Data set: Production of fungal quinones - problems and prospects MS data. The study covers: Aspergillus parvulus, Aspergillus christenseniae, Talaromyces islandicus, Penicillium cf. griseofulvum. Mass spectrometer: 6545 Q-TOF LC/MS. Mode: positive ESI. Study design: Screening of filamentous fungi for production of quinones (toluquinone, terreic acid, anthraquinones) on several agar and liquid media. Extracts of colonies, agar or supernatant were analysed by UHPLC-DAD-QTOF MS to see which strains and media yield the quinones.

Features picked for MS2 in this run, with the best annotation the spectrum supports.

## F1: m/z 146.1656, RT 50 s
56.9333:1 58.0650:5[C3H8N+ (loss of C4H12N2)] 72.0800:100[C4H10N+ (piece *CCCCN)] 75.0914:7[C3H11N2+ (loss of C4H9N)] 84.0807:3 90.9016:2 112.1124:25 117.9335:2 129.1379:23[C7H17N2+ (loss of NH3)] 146.1648:12[precursor]
-> spermidine, C7H19N3, [M+H]+, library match (level 2). SMILES NCCCCNCCCN

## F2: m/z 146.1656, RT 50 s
58.0645:13[C3H8N+ (loss of C4H12N2)] 72.0799:100[C4H10N+ (piece *CCCCN)] 75.0914:2[C3H11N2+ (loss of C4H9N)] 84.0806:12 85.0036:1 104.0087:2 105.9531:4 112.1119:16 119.0674:2
-> spermidine, C7H19N3, [M+H]+, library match (level 2). SMILES NCCCCNCCCN

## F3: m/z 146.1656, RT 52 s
58.0646:10[C3H8N+ (loss of C4H12N2)] 72.0801:100[C4H10N+ (piece *CCCCN)] 84.0802:19 112.1120:14
-> [M+H]+ of C7H19N3: spermidine, NCCCCNCCCN. (p = 0.94).
Chance of each structure for C7H19N3 [M+H]+: spermidine, NCCCCNCCCN: 0.94 | none of these: 0.06

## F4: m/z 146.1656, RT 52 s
41.0383:1[C3H5+] 42.0333:36[C2H4N+] 43.0413:3 44.0489:7[C2H6N+] 51.9395:1 53.0292:3 53.0378:2[C4H5+ (loss of C3H15N3)] 55.0535:32[C4H7+ (loss of C3H13N3)] 55.9338:3 56.0479:4 58.0648:15[C3H8N+ (loss of C4H12N2)] 70.0638:2[C4H8N+ (loss of C3H12N2)] 72.0800:100[C4H10N+ (piece *CCCCN)] 84.0798:26 112.1094:2
-> Putatively spermidine (C7H19N3, [M+H]+): C(CCN)NCCCCN

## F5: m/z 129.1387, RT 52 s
42.0320:10 55.9338:23 56.9412:54 58.0652:33[C3H8N+ (loss of C4H9N)] 70.0641:22[C4H8N+ (loss of C3H9N)] 72.0801:22[C4H10N+ (loss of C3H7N)] 72.0882:5 72.9357:10 84.0802:100[C5H10N+ (loss of C2H7N)] 84.1149:10 84.9577:8 97.1196:2 110.1082:4 112.1125:41[C7H14N+ (loss of NH3)] 129.1384:6[precursor]
-> Likely formula C7H16N2 ([M+H]+, ion C7H17N2+). (p = 0.93).
Chance of each structure for C7H16N2 [M+H]+: 3-pyrrolidin-1-ylpropan-1-amine, NCCCN1CCCC1: 0.11 | N'-[(Z)-but-1-enyl]propane-1,3-diamine, CCC=CNCCCN: 0.04 | none of these: 0.85

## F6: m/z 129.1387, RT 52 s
40.9860:8 42.0322:38 42.9826:3 55.0532:38[C4H7+ (loss of C3H10N2)] 55.9337:50 56.9645:15 57.0316:4 58.0643:100[C3H8N+ (loss of C4H9N)] 59.9291:34 72.0802:16[C4H10N+ (loss of C3H7N)] 72.9360:23 72.9534:4 84.0795:68[C5H10N+ (loss of C2H7N)] 121.9394:11
-> Likely formula C7H16N2 ([M+H]+, ion C7H17N2+). (p = 0.95)

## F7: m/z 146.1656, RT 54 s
58.0651:6[C3H8N+ (loss of C4H12N2)] 72.0802:100[C4H10N+ (piece *CCCCN)] 75.0915:10[C3H11N2+ (loss of C4H9N)] 84.0810:2 112.1122:25 129.1382:17[C7H17N2+ (loss of NH3)] 146.1648:21[precursor]
-> Putatively spermidine (C7H19N3, [M+H]+): C(N)CCNCCCCN A positional isomer or stereoisomer could give the same spectrum.

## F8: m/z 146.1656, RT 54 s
58.0648:13[C3H8N+ (loss of C4H12N2)] 72.0801:100[C4H10N+ (piece *CCCCN)] 75.0913:1[C3H11N2+ (loss of C4H9N)] 84.0807:20 84.9588:2 112.1119:11
-> Level 2: spermidine | C7H19N3 | [M+H]+ | NCCCNCCCCN

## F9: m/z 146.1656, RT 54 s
41.0382:7[C3H5+] 42.0330:28[C2H4N+] 44.0479:5 55.0535:7[C4H7+ (loss of C3H13N3)] 56.0489:15[C3H6N+ (loss of C4H14N2)] 56.9422:2 58.0646:10[C3H8N+ (loss of C4H12N2)] 59.9290:6 63.9291:2 70.0636:5 72.0800:100[C4H10N+ (piece *CCCCN)] 83.8757:1 84.0807:45
-> spermidine, C7H19N3, [M+H]+, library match (level 2). SMILES NCCCCNCCCN

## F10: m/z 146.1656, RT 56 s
58.0650:5[C3H8N+ (loss of C4H12N2)] 72.0803:100[C4H10N+ (piece *CCCCN)] 75.0915:9[C3H11N2+ (loss of C4H9N)] 84.0804:8 98.0960:1 102.0912:1 112.1121:27 129.1381:23[C7H17N2+ (loss of NH3)] 146.1647:24[precursor]
-> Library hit: spermidine; C7H19N3; [M+H]+; NCCCCNCCCN.

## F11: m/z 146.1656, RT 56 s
41.0385:2[C3H5+] 42.0334:26[C2H4N+] 44.0359:4 44.0495:4[C2H6N+] 55.0537:25[C4H7+ (loss of C3H13N3)] 56.0490:3[C3H6N+ (loss of C4H14N2)] 58.0647:15[C3H8N+ (loss of C4H12N2)] 70.0647:1[C4H8N+ (loss of C3H12N2)] 72.0307:2 72.0799:100[C4H10N+ (piece *CCCCN)] 72.9359:3 84.0806:45 97.0862:1
-> Level 2: spermidine | C7H19N3 | [M+H]+ | NCCCCNCCCN

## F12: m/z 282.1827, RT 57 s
72.0800:15[C4H10N+] 112.1128:1 129.1378:1 137.0231:4[C7H5O3+] 194.0811:22[C10H12NO3+ (loss of C4H12N2)] 208.0958:1 211.1077:11[C10H15N2O3+ (loss of C4H9N)] 265.1548:23[C14H21N2O3+ (loss of NH3)] 282.1814:100[precursor]
-> Likely formula C14H23N3O3 ([M+H]+, ion C14H24N3O3+). Class: Benzene and substituted derivatives. (p = 0.99)
